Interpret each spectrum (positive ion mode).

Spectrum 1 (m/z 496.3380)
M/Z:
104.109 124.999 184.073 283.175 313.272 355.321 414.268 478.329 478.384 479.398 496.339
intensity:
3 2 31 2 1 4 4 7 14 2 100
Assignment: The ion is C24H51NO7P+. Likely class: Glycerophospholipids. Estimated probability 0.99. tR 181 s.
Fragment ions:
- m/z 124.999 C2H6O4P+
- m/z 184.073 C5H15NO4P+
- m/z 313.272 C19H37O3+
- m/z 355.321 C22H43O3+
- m/z 478.329 C24H49NO6P+ (H2O lost)
- m/z 496.339 C24H51NO7P+ (precursor)

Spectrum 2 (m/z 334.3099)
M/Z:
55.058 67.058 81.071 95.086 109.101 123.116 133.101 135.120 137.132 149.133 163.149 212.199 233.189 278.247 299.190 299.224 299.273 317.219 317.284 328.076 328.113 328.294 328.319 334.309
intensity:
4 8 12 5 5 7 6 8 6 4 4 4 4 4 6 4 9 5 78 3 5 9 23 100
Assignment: The ion is C22H40NO+. Estimated probability 0.97. tR 199 s.
Fragment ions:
- m/z 81.071 C6H9+
- m/z 95.086 C7H11+
- m/z 109.101 C8H13+
- m/z 133.101 C10H13+
- m/z 137.132 C10H17+
- m/z 149.133 C11H17+
- m/z 163.149 C12H19+
- m/z 233.189 C16H25O+
- m/z 278.247 C18H32NO+ (C4H8 lost)
- m/z 299.273 C22H35+ (H2O + NH3 lost)
- m/z 317.284 C22H37O+ (NH3 lost)
- m/z 334.309 C22H40NO+ (precursor)

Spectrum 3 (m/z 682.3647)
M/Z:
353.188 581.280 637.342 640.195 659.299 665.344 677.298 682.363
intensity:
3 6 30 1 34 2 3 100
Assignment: No annotation. tR 206 s.

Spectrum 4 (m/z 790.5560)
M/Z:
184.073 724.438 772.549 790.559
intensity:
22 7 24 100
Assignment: The ion is C42H81NO10P+. Likely class: Glycerophospholipids. Estimated probability 0.90. tR 209 s.
Fragment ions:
- m/z 184.073 C5H15NO4P+
- m/z 772.549 C42H79NO9P+ (H2O lost)
- m/z 790.559 C42H81NO10P+ (precursor)

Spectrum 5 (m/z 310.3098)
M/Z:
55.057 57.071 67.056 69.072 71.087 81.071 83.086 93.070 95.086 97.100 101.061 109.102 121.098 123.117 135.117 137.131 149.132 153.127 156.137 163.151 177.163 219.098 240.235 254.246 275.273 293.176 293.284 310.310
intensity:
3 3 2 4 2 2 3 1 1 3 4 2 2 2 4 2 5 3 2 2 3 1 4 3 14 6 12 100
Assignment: The ion is C20H40NO+. Estimated probability 0.94. tR 218 s.
Fragment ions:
- m/z 71.087 C5H11+
- m/z 83.086 C6H11+
- m/z 93.070 C7H9+
- m/z 95.086 C7H11+
- m/z 109.102 C8H13+
- m/z 123.117 C9H15+
- m/z 135.117 C10H15+
- m/z 149.132 C11H17+
- m/z 153.127 C10H17O+
- m/z 275.273 C20H35+ (H2O + NH3 lost)
- m/z 293.284 C20H37O+ (NH3 lost)
- m/z 310.310 C20H40NO+ (precursor)

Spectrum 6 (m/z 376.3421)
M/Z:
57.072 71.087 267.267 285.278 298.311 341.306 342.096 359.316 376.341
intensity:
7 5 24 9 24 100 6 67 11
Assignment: The ion is C21H46NO4+. Estimated probability 1.00. tR 223 s.
Fragment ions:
- m/z 71.087 C5H11+
- m/z 267.267 C18H35O+
- m/z 285.278 C18H37O2+ (C3H9NO2 lost)
- m/z 298.311 C19H40NO+ (C2H6O3 lost)
- m/z 341.306 C21H41O3+ (H2O + NH3 lost)
- m/z 359.316 C21H43O4+ (NH3 lost)
- m/z 376.341 C21H46NO4+ (precursor)

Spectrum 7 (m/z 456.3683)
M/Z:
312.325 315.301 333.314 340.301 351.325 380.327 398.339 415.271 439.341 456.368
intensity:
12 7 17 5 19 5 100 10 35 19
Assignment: Ion formula probably C26H50NO5+. Estimated probability 0.55. tR 242 s.
Fragment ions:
- m/z 312.325 C20H42NO+
- m/z 333.314 C23H41O+
- m/z 340.301 C24H38N+
- m/z 351.325 C23H43O2+
- m/z 439.341 C26H47O5+ (NH3 lost)
- m/z 456.368 C26H50NO5+ (precursor)

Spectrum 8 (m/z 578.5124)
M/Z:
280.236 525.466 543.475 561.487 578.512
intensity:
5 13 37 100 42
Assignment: C36H68NO4+; most likely C36H64O4 as [M+NH4]+. No structure assigned. Likely class: Fatty Acyls. Estimated probability 0.87. tR 253 s.
Chance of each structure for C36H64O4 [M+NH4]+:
- CCCCCCC1C=CC(CCCCCCCC(=O)O)C(C=CCCCCCCCC(=O)O)C1CCCCCC, p=0.30
- CCCCCC=CCC1C(CCCCCC)C=CC(CCCCCCCC(=O)O)C1CCCCCCCC(=O)O, p=0.13
- CCCCCC1C=CC(CCCCCCCCC(=O)O)C(C=CCCCCCCCCC(=O)O)C1CCCCC, p=0.09
- none of these, p=0.48
Fragment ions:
- m/z 525.466 C36H61O2+ (2 H2O + NH3 lost)
- m/z 543.475 C36H63O3+ (H2O + NH3 lost)
- m/z 561.487 C36H65O4+ (NH3 lost)
- m/z 578.512 C36H68NO4+ (precursor)

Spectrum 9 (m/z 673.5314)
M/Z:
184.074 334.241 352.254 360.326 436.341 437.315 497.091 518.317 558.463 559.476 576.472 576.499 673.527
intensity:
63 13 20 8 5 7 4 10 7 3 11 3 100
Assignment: Fragments are those of a sphingomyelin. Mass fits SM 32:2;O2, C37H73N2O6P, as [M+H]+. tR 273 s.
Fragment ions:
- m/z 184.074 C5H15NO4P+
- m/z 360.326 C24H42NO+
- m/z 437.315 C21H46N2O5P+
- m/z 558.463 C32H65NO4P+
- m/z 576.472 C32H67NO5P+ (C5H7NO lost)
- m/z 673.527 C37H74N2O6P+ (precursor)

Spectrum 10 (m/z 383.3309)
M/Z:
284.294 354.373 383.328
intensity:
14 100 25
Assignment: Not annotated. tR 304 s.

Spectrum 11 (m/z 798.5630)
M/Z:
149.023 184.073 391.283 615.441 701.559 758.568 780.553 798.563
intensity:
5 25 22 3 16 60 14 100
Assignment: C44H81NO9P+; most likely C44H80NO9P as [M+H]+. No structure assigned. Likely class: Glycerophospholipids. Estimated probability 0.90. tR 315 s.
Fragment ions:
- m/z 149.023 C8H5O3+
- m/z 184.073 C5H15NO4P+
- m/z 391.283 C24H39O4+
- m/z 615.441 C34H64O7P+
- m/z 780.553 C44H79NO8P+ (H2O lost)
- m/z 798.563 C44H81NO9P+ (precursor)

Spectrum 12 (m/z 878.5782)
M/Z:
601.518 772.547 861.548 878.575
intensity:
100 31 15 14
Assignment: The ion is C45H85NO13P+. Estimated probability 0.95. tR 323 s.
Fragment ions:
- m/z 601.518 C39H69O4+
- m/z 772.547 C42H79NO9P+
- m/z 861.548 C45H82O13P+ (NH3 lost)
- m/z 878.575 C45H85NO13P+ (precursor)

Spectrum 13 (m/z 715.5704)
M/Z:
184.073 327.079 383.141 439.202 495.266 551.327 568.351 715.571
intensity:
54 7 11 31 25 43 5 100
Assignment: Lipid: SM 35:2;O2 (C40H79N2O6P, [M+H]+). Sum composition; the individual chains are not resolved. tR 342 s.
Fragment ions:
- m/z 184.073 C5H15NO4P+
- m/z 715.571 C40H80N2O6P+ (precursor)

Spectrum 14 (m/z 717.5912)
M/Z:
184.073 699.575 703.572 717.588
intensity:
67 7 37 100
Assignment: SM 35:1;O2, C40H81N2O6P, [M+H]+; sphingomyelin by its class-specific fragments. tR 347 s.
Fragment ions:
- m/z 184.073 C5H15NO4P+
- m/z 699.575 C40H80N2O5P+ (H2O lost)
- m/z 703.572 C39H80N2O6P+ (CH2 lost)
- m/z 717.588 C40H82N2O6P+ (precursor)

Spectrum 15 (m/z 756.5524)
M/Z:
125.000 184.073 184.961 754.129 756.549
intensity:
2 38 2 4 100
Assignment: Lipid: PC 34:3 (C42H78NO8P, [M+H]+). Only the total of carbons and double bonds is known. tR 348 s.
Fragment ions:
- m/z 125.000 C2H6O4P+
- m/z 184.073 C5H15NO4P+
- m/z 756.549 C42H79NO8P+ (precursor)

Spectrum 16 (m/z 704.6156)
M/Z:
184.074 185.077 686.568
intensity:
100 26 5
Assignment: Unknown. tR 355 s.

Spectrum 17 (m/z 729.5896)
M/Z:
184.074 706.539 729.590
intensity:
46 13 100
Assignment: SM 36:2;O2, C41H81N2O6P, [M+H]+; sphingomyelin by its class-specific fragments. Sum composition; the individual chains are not resolved. tR 365 s.
Fragment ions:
- m/z 184.074 C5H15NO4P+
- m/z 729.590 C41H82N2O6P+ (precursor)

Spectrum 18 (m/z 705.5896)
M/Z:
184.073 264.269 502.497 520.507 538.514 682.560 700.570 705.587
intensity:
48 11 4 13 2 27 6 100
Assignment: Level 3: SM 34:0;O2 | C39H81N2O6P | [M+H]+. Only the total of carbons and double bonds is known. tR 373 s.
Fragment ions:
- m/z 184.073 C5H15NO4P+
- m/z 264.269 C18H34N+
- m/z 520.507 C34H66NO2+
- m/z 705.587 C39H82N2O6P+ (precursor)

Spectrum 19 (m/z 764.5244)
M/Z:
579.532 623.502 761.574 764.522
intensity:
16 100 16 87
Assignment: Fragments are those of a phosphatidylethanolamine. Mass fits PE 38:6, C43H74NO8P, as [M+H]+. Only the total of carbons and double bonds is known. tR 378 s.
Fragment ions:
- m/z 579.532 C37H71O4+
- m/z 764.522 C43H75NO8P+ (precursor)

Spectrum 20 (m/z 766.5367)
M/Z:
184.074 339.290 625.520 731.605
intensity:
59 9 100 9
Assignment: The ion is C43H77NO8P+. Estimated probability 1.00. tR 393 s.
Fragment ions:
- m/z 184.074 C5H15NO4P+
- m/z 339.290 C21H39O3+
- m/z 625.520 C41H69O4+

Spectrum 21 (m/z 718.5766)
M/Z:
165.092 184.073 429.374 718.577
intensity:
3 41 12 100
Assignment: ether phosphatidylcholine; PC O-32:1; C40H80NO7P; [M+H]+. Only the total of carbons and double bonds is known. tR 400 s.
Fragment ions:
- m/z 165.092 C10H13O2+
- m/z 184.073 C5H15NO4P+
- m/z 718.577 C40H81NO7P+ (precursor)

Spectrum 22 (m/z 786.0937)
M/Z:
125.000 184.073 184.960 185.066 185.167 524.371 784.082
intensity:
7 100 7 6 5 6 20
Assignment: Not annotated. tR 413 s.

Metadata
Organism or sample type: Mus musculus
Preparation in this study: Plasma from 10-month-old offspring analysed by untargeted QTOF LC-MS; pooled plasma, experiment pool and lipid standard runs included.
Time: 10 months
Treatment: maternal control diet, no BPA
Material: plasma
Dataset: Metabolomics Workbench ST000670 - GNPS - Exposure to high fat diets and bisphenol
Tags: Metabolomics Workbench, ST000670, MS analysis
